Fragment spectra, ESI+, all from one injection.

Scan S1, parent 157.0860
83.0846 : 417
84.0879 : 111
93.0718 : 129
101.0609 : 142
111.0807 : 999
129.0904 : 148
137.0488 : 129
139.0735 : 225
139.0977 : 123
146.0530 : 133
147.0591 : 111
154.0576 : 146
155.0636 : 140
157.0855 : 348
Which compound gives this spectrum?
Ion formula C8H13O3+; adduct and structure open. Estimated probability 0.95. Observed at 160 s.
Annotated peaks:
- m/z 83.0846 C6H11+
- m/z 101.0609 C5H9O2+
- m/z 111.0807 C7H11O+
- m/z 129.0904 C7H13O2+
- m/z 157.0855 C8H13O3+ precursor

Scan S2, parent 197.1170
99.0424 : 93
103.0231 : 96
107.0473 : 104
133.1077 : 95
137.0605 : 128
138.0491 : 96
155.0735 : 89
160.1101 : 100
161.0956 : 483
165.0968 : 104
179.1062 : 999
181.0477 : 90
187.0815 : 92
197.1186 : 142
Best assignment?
Ion formula C11H17O3+; adduct and structure open. Estimated probability 0.98. Observed at 174 s.
Candidates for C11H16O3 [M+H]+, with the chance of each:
- Loliolide, CC1(C)CC(O)CC2(C)OC(=O)C=C12 (0.09)
- Angupyrone C, Cc1ccc(CCCC(C)O)oc1=O (0.07)
- not listed (0.84)
Annotated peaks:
- m/z 137.0605 C8H9O2+
- m/z 161.0956 C11H13O+
- m/z 179.1062 C11H15O2+
- m/z 197.1186 C11H17O3+ precursor

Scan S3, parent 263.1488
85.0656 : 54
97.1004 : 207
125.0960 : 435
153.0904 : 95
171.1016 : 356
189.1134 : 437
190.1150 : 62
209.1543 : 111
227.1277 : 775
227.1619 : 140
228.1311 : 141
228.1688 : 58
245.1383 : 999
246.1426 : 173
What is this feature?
Likely formula C12H22O6 ([M+H]+, ion C12H23O6+). Class: Hydroxy acids and derivatives. Estimated probability 0.97. Observed at 183 s.
Annotated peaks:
- m/z 85.0656 C5H9O+
- m/z 97.1004 C7H13+
- m/z 125.0960 C8H13O+
- m/z 153.0904 C9H13O2+
- m/z 171.1016 C9H15O3+
- m/z 189.1134 C9H17O4+
- m/z 227.1277 C12H19O4+
- m/z 245.1383 C12H21O5+

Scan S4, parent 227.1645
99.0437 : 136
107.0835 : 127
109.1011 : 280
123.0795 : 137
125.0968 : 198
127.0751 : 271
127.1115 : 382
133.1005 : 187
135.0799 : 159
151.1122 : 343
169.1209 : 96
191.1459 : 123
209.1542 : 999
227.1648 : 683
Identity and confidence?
Ion formula C13H23O3+; adduct and structure open. Estimated probability 1.00. Observed at 184 s.
Annotated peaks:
- m/z 99.0437 C5H7O2+
- m/z 109.1011 C8H13+
- m/z 123.0795 C8H11O+
- m/z 125.0968 C8H13O+
- m/z 127.0751 C7H11O2+
- m/z 127.1115 C8H15O+
- m/z 133.1005 C10H13+
- m/z 151.1122 C10H15O+
- m/z 169.1209 C10H17O2+
- m/z 209.1542 C13H21O2+
- m/z 227.1648 C13H23O3+ precursor

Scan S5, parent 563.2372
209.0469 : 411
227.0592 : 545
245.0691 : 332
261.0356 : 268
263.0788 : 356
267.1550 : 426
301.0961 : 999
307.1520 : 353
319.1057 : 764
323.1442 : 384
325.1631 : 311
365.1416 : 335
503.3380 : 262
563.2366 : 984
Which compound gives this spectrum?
Best formula C32H32F2N2O5 as [M+H]+; not identified further. Observed at 185 s.

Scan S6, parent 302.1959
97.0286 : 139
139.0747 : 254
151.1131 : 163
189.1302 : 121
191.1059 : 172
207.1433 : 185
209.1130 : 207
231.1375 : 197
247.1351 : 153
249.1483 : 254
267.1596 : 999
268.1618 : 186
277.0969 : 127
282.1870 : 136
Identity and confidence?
Ion formula C15H28NO5+; adduct and structure open. Estimated probability 0.94. Observed at 194 s.
Annotated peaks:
- m/z 97.0286 C5H5O2+
- m/z 139.0747 C8H11O2+
- m/z 151.1131 C10H15O+
- m/z 191.1059 C12H15O2+
- m/z 231.1375 C15H19O2+
- m/z 249.1483 C15H21O3+
- m/z 267.1596 C15H23O4+

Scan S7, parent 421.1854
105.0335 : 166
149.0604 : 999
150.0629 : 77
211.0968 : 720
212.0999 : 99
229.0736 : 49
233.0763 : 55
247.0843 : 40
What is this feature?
Ion formula C22H29O8+; adduct and structure open. Class: Benzene and substituted derivatives. Estimated probability 1.00. Observed at 201 s.
Annotated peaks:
- m/z 105.0335 C7H5O+
- m/z 149.0604 C9H9O2+
- m/z 211.0968 C11H15O4+

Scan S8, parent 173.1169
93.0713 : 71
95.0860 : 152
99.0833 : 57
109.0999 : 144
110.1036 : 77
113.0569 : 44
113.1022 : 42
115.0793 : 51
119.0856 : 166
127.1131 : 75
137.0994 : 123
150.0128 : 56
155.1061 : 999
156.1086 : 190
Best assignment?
Likely formula C9H16O3 ([M+H]+, ion C9H17O3+). Estimated probability 0.93. Observed at 228 s.
Candidates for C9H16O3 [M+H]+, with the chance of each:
- 4-oxononanoic acid, CCCCCC(=O)CCC(=O)O (0.19)
- 6-(2-hydroxybutyl)oxan-2-one, CCC(O)CC1CCCC(=O)O1 (0.06)
- not listed (0.75)
Annotated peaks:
- m/z 93.0713 C7H9+
- m/z 95.0860 C7H11+
- m/z 109.0999 C8H13+
- m/z 119.0856 C9H11+
- m/z 127.1131 C8H15O+
- m/z 155.1061 C9H15O2+

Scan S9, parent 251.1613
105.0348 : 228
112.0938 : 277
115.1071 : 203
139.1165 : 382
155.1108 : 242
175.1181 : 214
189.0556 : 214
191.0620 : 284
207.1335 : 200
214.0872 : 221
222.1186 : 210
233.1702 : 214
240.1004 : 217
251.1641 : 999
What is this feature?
No confident match or formula. Observed at 240 s.

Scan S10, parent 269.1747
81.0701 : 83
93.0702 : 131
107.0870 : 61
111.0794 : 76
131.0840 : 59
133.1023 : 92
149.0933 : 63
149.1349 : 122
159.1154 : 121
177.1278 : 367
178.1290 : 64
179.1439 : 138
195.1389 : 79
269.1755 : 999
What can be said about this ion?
Ion formula C15H25O4+; adduct and structure open. Estimated probability 0.97. Observed at 243 s.
Annotated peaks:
- m/z 81.0701 C6H9+
- m/z 93.0702 C7H9+
- m/z 107.0870 C8H11+
- m/z 111.0794 C7H11O+
- m/z 133.1023 C10H13+
- m/z 159.1154 C12H15+
- m/z 177.1278 C12H17O+
- m/z 179.1439 C12H19O+
- m/z 195.1389 C12H19O2+
- m/z 269.1755 C15H25O4+ precursor

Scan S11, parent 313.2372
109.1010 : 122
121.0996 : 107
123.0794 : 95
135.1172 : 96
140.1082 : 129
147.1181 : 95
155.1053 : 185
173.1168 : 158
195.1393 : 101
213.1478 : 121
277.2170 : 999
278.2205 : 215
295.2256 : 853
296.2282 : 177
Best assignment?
Ion formula C18H33O4+; adduct and structure open. Estimated probability 1.00. Observed at 254 s.
Annotated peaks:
- m/z 109.1010 C8H13+
- m/z 123.0794 C8H11O+
- m/z 135.1172 C10H15+
- m/z 147.1181 C11H15+
- m/z 155.1053 C9H15O2+
- m/z 173.1168 C9H17O3+
- m/z 195.1393 C12H19O2+
- m/z 213.1478 C12H21O3+
- m/z 277.2170 C18H29O2+
- m/z 295.2256 C18H31O3+

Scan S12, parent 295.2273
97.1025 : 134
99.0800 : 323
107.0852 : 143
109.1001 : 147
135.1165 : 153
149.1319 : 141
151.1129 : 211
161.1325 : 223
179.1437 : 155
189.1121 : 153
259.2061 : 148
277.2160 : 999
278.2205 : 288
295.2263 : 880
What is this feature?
Ion formula C18H31O3+; adduct and structure open. Estimated probability 1.00. Observed at 255 s.
Annotated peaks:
- m/z 97.1025 C7H13+
- m/z 99.0800 C6H11O+
- m/z 107.0852 C8H11+
- m/z 109.1001 C8H13+
- m/z 135.1165 C10H15+
- m/z 149.1319 C11H17+
- m/z 151.1129 C10H15O+
- m/z 161.1325 C12H17+
- m/z 179.1437 C12H19O+
- m/z 259.2061 C18H27O+
- m/z 277.2160 C18H29O2+
- m/z 295.2263 C18H31O3+ precursor

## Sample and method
Organism: Homo sapiens
Mass spectrometer: maXis (Bruker Daltonics maXis series)
Preparation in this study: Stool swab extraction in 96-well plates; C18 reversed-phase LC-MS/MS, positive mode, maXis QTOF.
Sample metadata: material: human stool
Project: High/Low Biomass Swab/Extraction Study - C18-LC-MS/MS - Positive polarity
